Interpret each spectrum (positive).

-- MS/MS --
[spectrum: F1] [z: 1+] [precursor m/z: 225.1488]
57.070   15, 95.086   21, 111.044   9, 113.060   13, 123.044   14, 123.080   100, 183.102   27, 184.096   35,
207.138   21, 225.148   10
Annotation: Ion C13H21O3+, likely [M+H]+ of C13H20O3; structure open. Retention 5.0 min.
Fragment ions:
  57.070 = C4H9+
  95.086 = C7H11+
  111.044 = C6H7O2+
  113.060 = C6H9O2+
  123.044 = C7H7O2+
  123.080 = C8H11O+
  183.102 = C10H15O3+
  207.138 = C13H19O2+
  225.148 = precursor

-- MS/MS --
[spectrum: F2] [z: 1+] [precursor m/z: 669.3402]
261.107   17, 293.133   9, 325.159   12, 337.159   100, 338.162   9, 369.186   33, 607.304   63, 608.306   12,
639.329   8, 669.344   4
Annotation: No confident match or formula. Retention 5.0 min.

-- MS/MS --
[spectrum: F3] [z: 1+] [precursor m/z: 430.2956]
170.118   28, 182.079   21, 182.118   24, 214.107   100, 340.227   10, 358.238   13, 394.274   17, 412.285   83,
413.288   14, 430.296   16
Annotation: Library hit: CC1CC(C)C2C(C=CC(C3(C)OC3C)C2C(=O)c2c(O)c(C(C)CC)n(C)c2O)C1; C26H39NO4; [M+H]+. Retention 5.0 min.
Fragment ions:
  170.118 = C9H16NO2+ (piece *c1c(O)c(C(C)CC)n(C)c1O)
  182.118 = C10H16NO2+
  214.107 = C10H16NO4+
  340.227 = C22H30NO2+
  358.238 = C22H32NO3+ (piece *C1C=CC2CC(C)CC(C)C2C1C(=O)c1c(O)c(C(C)CC)n(C)c1O)
  394.274 = C26H36NO2+
  412.285 = C26H38NO3+
  430.296 = precursor

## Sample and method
Source: Alternaria
MS platform: Q Exactive
Preparation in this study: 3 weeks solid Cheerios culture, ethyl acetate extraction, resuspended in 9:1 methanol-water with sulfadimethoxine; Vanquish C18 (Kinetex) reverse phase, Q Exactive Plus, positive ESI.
Sample: time: 3 weeks; method: C18 reverse phase, positive ESI, Q Exactive; material: fungal culture extract; extract: ethyl acetate
Dataset: Chemical and Genetic Fungal Diversity
